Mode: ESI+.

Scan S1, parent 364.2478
120.0809, 1000 "C8H10N+"
166.0860, 687 "C9H12NO2+"
70.0656, 74 "C4H8N+"
74.0970, 44 "C4H12N+"
131.0489, 42 "C9H7O+"
81.0702, 39
303.3344, 38
What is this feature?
C21H34NO4+; most likely C21H33NO4 as [M+H]+. No structure assigned. Elutes at 290 s.
Ranked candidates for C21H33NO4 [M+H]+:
- 2-(12-hydroxydodecanoylamino)-3-phenylpropanoic acid, O=C(CCCCCCCCCCCO)NC(Cc1ccccc1)C(=O)O: 0.16
- not listed: 0.84

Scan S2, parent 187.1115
105.0337, 1000 "C7H5O+ loss of C6H10"
187.1109, 362 "C13H15O+ (precursor)"
88.0219, 151
91.0546, 98 "C7H7+ loss of C6H8O"
169.1012, 76 "C13H13+ loss of H2O"
109.0650, 68 "C7H9O+ loss of C6H6"
81.0703, 67 "C6H9+"
83.0862, 56 "C6H11+"
55.9350, 55
131.0852, 47 "C10H11+ loss of C3H4O"
145.1014, 43 "C11H13+ loss of C2H2O"
53.0213, 35
89.8751, 35
What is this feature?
Composition C13H15O+; not identified further. Elutes at 291 s.

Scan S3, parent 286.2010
106.0500, 1000 "C3H8NO3+"
60.0450, 510 "C2H6NO+"
88.0398, 161 "C3H6NO2+"
220.0064, 152
83.0859, 95 "C6H11+"
81.0703, 79 "C6H9+"
95.0858, 76 "C7H11+"
121.1012, 65 "C9H13+"
163.1481, 64 "C12H19+"
55.0549, 59 "C4H7+"
69.0704, 56 "C5H9+"
67.0548, 52 "C5H7+"
107.0857, 48 "C8H11+"
240.1379, 45
97.1011, 41 "C7H13+"
100.0760, 32
97.0651, 31
What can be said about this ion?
Composition C15H28NO4+; not identified further. Elutes at 291 s.

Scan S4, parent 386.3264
74.0970, 1000 "C4H12N+"
221.2328, 261
57.0705, 144 "C4H9+"
106.0503, 128 "C3H8NO3+"
60.0451, 77 "C2H6NO+"
291.3071, 61
What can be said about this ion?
Composition C22H44NO4+; not identified further. Class: Carboxylic acids and derivatives. Elutes at 292 s.

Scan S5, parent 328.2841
74.0969, 1000 "C4H12N+"
86.0968, 148 "C5H12N+"
57.0705, 96 "C4H9+"
181.0490, 95
139.0382, 76
132.1019, 55 "C6H14NO2+"
303.3236, 51
Annotation?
C19H38NO3+; most likely C19H37NO3 as [M+H]+. No structure assigned. Elutes at 294 s.

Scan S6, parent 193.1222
193.1220, 1000 "C12H17O2+ (precursor)"
57.0705, 799 "C4H9+"
137.0595, 273 "C8H9O2+ loss of C4H8"
109.0647, 79 "C7H9O+ loss of C5H8O"
Best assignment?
C12H17O2+; most likely C12H16O2 as [M+H]+. No structure assigned. Class: Benzene and substituted derivatives. Elutes at 296 s.
Ranked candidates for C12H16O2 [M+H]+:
- 3-tert-butyl-4-methoxybenzaldehyde, COc1ccc(C=O)cc1C(C)(C)C: 0.10
- 5-tert-butyl-2-methoxybenzaldehyde, COc1ccc(C(C)(C)C)cc1C=O: 0.05
- not listed: 0.85

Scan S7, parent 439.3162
439.3159, 1000 "C24H43N2O5+ (precursor)"
239.1387, 546 "C12H19N2O3+"
164.1069, 473 "C10H14NO+"
240.1953, 436 "C14H26NO2+"
98.0604, 204 "C5H8NO+"
136.1121, 112 "C9H14N+"
421.3051, 69
81.0703, 67 "C6H9+"
83.0497, 59 "C5H7O+"
193.1331, 53 "C11H17N2O+"
184.0966, 51 "C9H14NO3+"
56.0500, 47 "C3H6N+"
224.1270, 38
74.0602, 36 "C3H8NO+"
149.0961, 36 "C10H13O+"
178.1224, 35 "C11H16NO+"
107.0854, 32 "C8H11+"
182.1181, 29 "C10H16NO2+"
138.0908, 26 "C8H12NO+"
154.1220, 25 "C9H16NO+"
365.2429, 22
96.0813, 22
What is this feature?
Composition C24H43N2O5+; not identified further. Elutes at 299 s.

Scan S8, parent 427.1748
133.0647, 1000 "C9H9O+"
97.0288, 178 "C5H5O2+"
151.0750, 50 "C9H11O2+"
107.0856, 36
What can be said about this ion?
Formula only (level 4): C24H26O7, [M+H]+. Elutes at 300 s.

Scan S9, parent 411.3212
182.1901, 1000 "C12H24N+"
200.1279, 544 "C10H18NO3+"
411.3210, 379 "C23H43N2O4+ (precursor)"
381.3108, 377 "C22H41N2O3+ loss of CH2O"
98.0604, 167 "C5H8NO+"
182.1179, 99 "C10H16NO2+"
72.0813, 98 "C4H10N+"
144.0654, 84 "C6H10NO3+"
136.1119, 65 "C9H14N+"
363.3002, 60 "C22H39N2O2+ loss of CH4O2"
164.1068, 57 "C10H14NO+"
154.1226, 45 "C9H16NO+"
317.2943, 38
56.0502, 37
74.0606, 32
83.0497, 30
What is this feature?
Composition C23H43N2O4+; not identified further. Elutes at 302 s.

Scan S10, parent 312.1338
266.1282, 1000 "C16H16N3O+ loss of CH2O2"
185.0706, 503 "C11H9N2O+"
213.0654, 340 "C12H9N2O2+ loss of C5H9NO"
248.1178, 150 "C16H14N3+ loss of CH2O2 + H2O"
312.1335, 131 "C17H18N3O3+ (precursor)"
Which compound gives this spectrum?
C17H18N3O3+; most likely C17H17N3O3 as [M+H]+. No structure assigned. Elutes at 304 s.
Ranked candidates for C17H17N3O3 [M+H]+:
- CC(C)C(NC(=O)c1cc2c(cn1)[nH]c1ccccc12)C(=O)O: 0.31
- CC(C)C(NC(=O)c1nccc2c1[nH]c1ccccc12)C(=O)O (in silico): 0.09
- not listed: 0.60

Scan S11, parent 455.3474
182.1173, 1000 "C10H16NO2+"
455.3476, 242 "C25H47N2O5+ (precursor)"
255.1699, 196 "C13H23N2O3+"
81.0703, 126 "C6H9+"
223.1440, 117 "C12H19N2O2+"
109.0650, 85 "C7H9O+"
164.1069, 78 "C10H14NO+"
423.3221, 44 "C24H43N2O4+ loss of CH4O"
237.1587, 37
74.0606, 37
154.1223, 31
224.2009, 30
Best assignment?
Composition C25H47N2O5+; not identified further. Elutes at 305 s.

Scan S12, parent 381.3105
381.3105, 1000 "C22H41N2O3+ (precursor)"
182.1901, 666 "C12H24N+"
98.0603, 316 "C5H8NO+"
181.1333, 262 "C10H17N2O+"
164.1068, 203 "C10H14NO+"
200.1280, 124 "C10H18NO3+"
363.2999, 90 "C22H39N2O2+ loss of H2O"
136.1120, 73 "C9H14N+"
182.1177, 62 "C10H16NO2+"
154.1225, 57 "C9H16NO+"
83.0496, 56 "C5H7O+"
72.0814, 42 "C4H10N+"
56.0501, 40 "C3H6N+"
74.0606, 34 "C3H8NO+"
126.0549, 34 "C6H8NO2+"
144.0654, 33 "C6H10NO3+"
What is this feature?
C22H41N2O3+; most likely C22H40N2O3 as [M+H]+. No structure assigned. Elutes at 308 s.
Ranked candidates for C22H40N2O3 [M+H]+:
- CC1(C)CC2(CC(C)(C)N1O)OC1(CCCCCCCCCCC1)NC2=O: 0.29
- CC1(C)CC2(CC(C)(CO)N1)OC1(CCCCCCCCCCC1)NC2=O (in silico): 0.04
- not listed: 0.67

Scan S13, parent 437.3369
437.3367, 1000 "C25H45N2O4+ (precursor)"
237.1594, 486 "C13H21N2O2+"
164.1068, 371 "C10H14NO+"
182.1174, 214 "C10H16NO2+"
238.2160, 175 "C15H28NO+"
136.1120, 151 "C9H14N+"
98.0603, 109 "C5H8NO+"
207.1492, 75 "C12H19N2O+"
56.0502, 53 "C3H6N+"
74.0606, 50 "C3H8NO+"
222.1486, 39 "C13H20NO2+"
83.0496, 36 "C5H7O+"
138.1273, 24 "C9H16N+"
419.3273, 22 "C25H43N2O3+ loss of H2O"
107.0859, 22 "C8H11+"
108.0810, 21 "C7H10N+"
81.0704, 21 "C6H9+"
237.1870, 17
154.1224, 17
Which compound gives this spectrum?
C25H45N2O4+; most likely C25H44N2O4 as [M+H]+. No structure assigned. Elutes at 309 s.

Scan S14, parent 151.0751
107.0857, 1000 "C8H11+ loss of CO2"
105.0700, 161 "C8H9+ loss of CH2O2"
91.0545, 150 "C7H7+ loss of C2H4O2"
128.0195, 128
151.0752, 101 "C9H11O2+ (precursor)"
109.0650, 93 "C7H9O+ loss of C2H2O"
95.0859, 77 "C7H11+ loss of C2O2"
109.1017, 76
100.0246, 63
133.0646, 59 "C9H9O+ loss of H2O"
146.0297, 58
118.0347, 58
105.0033, 56
119.0602, 49
81.0703, 48 "C6H9+ loss of C3H2O2"
79.0546, 47 "C6H7+ loss of C3H4O2"
Identity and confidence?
C9H11O2+; most likely C9H10O2 as [M+H]+. No structure assigned. Elutes at 310 s.
Ranked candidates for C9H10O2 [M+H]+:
- 3,4-Dimethylbenzoic acid, Cc1ccc(C(=O)O)cc1C: 0.13
- Hydrocinnamic acid, O=C(O)CCc1ccccc1: 0.09
- 3,5-dimethylbenzoic acid, Cc1cc(C)cc(C(=O)O)c1: 0.08
- 2,3-dimethylbenzoic acid, Cc1cccc(C(=O)O)c1C: 0.07
- 2,4-dimethylbenzoic acid, Cc1ccc(C(=O)O)c(C)c1: 0.05
- not listed: 0.58

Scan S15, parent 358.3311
74.0970, 1000 "C4H12N+"
57.0704, 112 "C4H9+"
303.3356, 53
84.0808, 41 "C5H10N+"
81.0704, 40 "C6H9+"
161.1596, 38
Which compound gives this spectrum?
Composition C21H44NO3+; not identified further. Elutes at 311 s.
Ranked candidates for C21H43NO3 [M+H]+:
- 16-hydroxyhexadecyl N-butylcarbamate, CCCCNC(=O)OCCCCCCCCCCCCCCCCO: 0.16
- not listed: 0.84

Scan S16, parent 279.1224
133.0648, 1000 "C9H9O+"
69.0341, 931 "C4H5O+"
129.0546, 538 "C6H9O3+"
83.0496, 468 "C5H7O+"
99.0444, 218 "C5H7O2+"
111.0442, 218 "C6H7O2+"
81.0340, 171 "C5H5O+"
279.1224, 163 "C15H19O5+ (precursor)"
61.0290, 142 "C2H5O2+"
85.0289, 107 "C4H5O2+"
151.0752, 75 "C9H11O2+"
55.0549, 72 "C4H7+"
71.0497, 63 "C4H7O+"
107.0858, 52 "C8H11+"
57.0341, 37
What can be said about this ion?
Composition C15H19O5+; not identified further. Elutes at 313 s.

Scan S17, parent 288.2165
106.0501, 1000 "C3H8NO3+"
60.0450, 410 "C2H6NO+"
57.0705, 170 "C4H9+"
88.0397, 133 "C3H6NO2+"
71.0861, 98 "C5H11+"
95.0858, 83 "C7H11+"
85.1016, 71 "C6H13+"
109.1015, 45 "C8H13+"
What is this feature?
Level 2: C15H29NO4 | [M+H]+ | CCCCCCCCCCCC(=O)NC(CO)C(=O)O The spectrum does not place double bonds or branches. Elutes at 313 s.

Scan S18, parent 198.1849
83.0859, 1000 "C6H11+"
198.1852, 917 "C12H24NO+ (precursor)"
163.1478, 577 "C12H19+ loss of H2O + NH3"
69.0704, 484 "C5H9+"
97.1016, 445 "C7H13+"
55.0549, 358 "C4H7+"
57.0705, 330 "C4H9+"
81.0703, 313 "C6H9+"
181.1588, 296 "C12H21O+ loss of NH3"
100.0761, 247 "C5H10NO+ loss of C7H14"
107.0856, 237 "C8H11+ loss of C4H13NO"
95.0860, 220 "C7H11+"
86.0604, 219 "C4H8NO+"
97.0651, 216 "C6H9O+"
114.0915, 216 "C6H12NO+ loss of C6H12"
93.0699, 179 "C7H9+"
121.1010, 158 "C9H13+ loss of C3H11NO"
111.0804, 153 "C7H11O+ loss of C5H13N"
71.0858, 124 "C5H11+"
67.0547, 98 "C5H7+"
125.0958, 92 "C8H13O+ loss of C4H11N"
109.1012, 88 "C8H13+ loss of C4H11NO"
What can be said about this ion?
Composition C12H24NO+; not identified further. Elutes at 315 s.
Ranked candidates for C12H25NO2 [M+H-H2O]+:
- 3-hydroxydodecanamide, CCCCCCCCCC(O)CC(N)=O: 0.07
- CCCCCCC(O)CCCCC(N)=O (in silico): 0.03
- not listed: 0.90

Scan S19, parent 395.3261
395.3260, 1000 "C23H43N2O3+ (precursor)"
196.2057, 417 "C13H26N+"
195.1489, 407 "C11H19N2O+"
164.1068, 352 "C10H14NO+"
98.0603, 219 "C5H8NO+"
377.3155, 76 "C23H41N2O2+ loss of H2O"
136.1120, 58 "C9H14N+"
321.2530, 48 "C19H33N2O2+ loss of C4H10O"
306.2423, 42 "C19H32NO2+ loss of C4H11NO"
83.0495, 36 "C5H7O+"
56.0501, 32 "C3H6N+"
138.1274, 27 "C9H16N+"
96.0810, 23 "C6H10N+"
266.2110, 23 "C16H28NO2+"
140.1071, 23 "C8H14NO+"
154.1222, 22 "C9H16NO+"
180.1383, 21 "C11H18NO+"
74.0605, 18 "C3H8NO+"
250.1804, 17 "C15H24NO2+"
72.0813, 15
107.0859, 14
Which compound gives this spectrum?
Composition C23H43N2O3+; not identified further. Elutes at 319 s.
Ranked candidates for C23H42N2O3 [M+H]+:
- CN1C(=O)C2(CC(C)(C)N(O)C(C)(C)C2)OC12CCCCCCCCCCC2 (in silico): 0.12
- not listed: 0.88

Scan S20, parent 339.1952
133.0647, 1000 "C9H9O+"
171.1163, 218 "C13H15+"
145.1013, 165 "C11H13+"
119.0860, 105 "C9H11+"
156.0932, 81
303.3204, 72
137.1305, 46
84.9310, 39
274.1312, 39
61.0023, 35
Which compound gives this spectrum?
Composition C22H27O3+; not identified further. Elutes at 322 s.

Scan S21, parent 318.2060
120.0809, 1000 "C8H10N+"
166.0861, 459 "C9H12NO2+"
220.2280, 112
69.0703, 51 "C5H9+"
135.1160, 50 "C10H15+"
93.0699, 47 "C7H9+"
67.0547, 35
Identity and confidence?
Composition C19H28NO3+; not identified further. Elutes at 324 s.

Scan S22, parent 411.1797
133.0647, 1000 "C9H9O+"
93.0338, 369 "C6H5O+"
111.0442, 189 "C6H7O2+"
243.1015, 74 "C15H15O3+"
83.0492, 54 "C5H7O+"
Best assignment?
Ion formula probably C24H27O6+. Elutes at 324 s.

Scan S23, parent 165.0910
165.0908, 1000 "C10H13O2+ (precursor)"
137.0596, 794 "C8H9O2+ loss of C2H4"
109.1013, 169 "C8H13+ loss of C2O2"
69.0341, 144 "C4H5O+ loss of C6H8O"
95.0857, 125 "C7H11+ loss of C3H2O2"
81.0703, 103 "C6H9+ loss of C4H4O2"
109.0648, 87 "C7H9O+ loss of C3H4O"
148.0867, 65
107.0604, 64
67.0548, 63 "C5H7+ loss of C5H6O2"
123.0438, 61 "C7H7O2+ loss of C3H6"
83.0496, 48 "C5H7O+ loss of C5H6O"
150.0671, 41
124.0872, 37
85.0284, 37 "C4H5O2+ loss of C6H8"
57.0342, 36 "C3H5O+"
91.0547, 35 "C7H7+ loss of C3H6O2"
123.1165, 34
74.9447, 33
105.0706, 33 "C8H9+ loss of C2H4O2"
119.0858, 30
93.0699, 29
What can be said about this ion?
Composition C10H13O2+; not identified further. Elutes at 326 s.

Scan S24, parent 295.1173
97.0287, 1000 "C5H5O2+"
133.0647, 771 "C9H9O+"
85.0288, 167 "C4H5O2+"
69.0341, 122 "C4H5O+"
81.0340, 84 "C5H5O+"
127.0391, 82 "C6H7O3+"
107.0857, 55
109.0284, 52
151.0752, 47
99.0443, 38 "C5H7O2+"
277.2156, 33
95.0857, 31
109.1013, 30
Annotation?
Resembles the [M+H]+ spectrum of 4,6-O-Benzylidene-D-glucopyranose (OC1OC2COC(c3ccccc3)OC2C(O)C1O, m/z 269.1020); the precursor differs by +C2H2. (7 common, 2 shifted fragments) That gives C15H18O6 ([M+H]+). The scaffold is a hypothesis. Elutes at 327 s.

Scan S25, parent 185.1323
157.1010, 1000 "C12H13+ loss of C2H4"
185.1321, 623 "C14H17+ (precursor)"
143.0855, 162 "C11H11+ loss of C3H6"
170.1089, 150 "C13H14+•"
156.0932, 150 "C12H12+•"
142.0777, 119 "C11H10+•"
144.0932, 51
86.0965, 46
119.0852, 41 "C9H11+ loss of C5H6"
Annotation?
Composition C14H17+; not identified further. Elutes at 331 s.

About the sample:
Species: Bacillus subtilis
Mass spectrometer: Q Exactive HF
Preparation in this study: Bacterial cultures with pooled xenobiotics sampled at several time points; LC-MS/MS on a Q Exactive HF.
Method: Q Exactive HF
Time: time point 0
Data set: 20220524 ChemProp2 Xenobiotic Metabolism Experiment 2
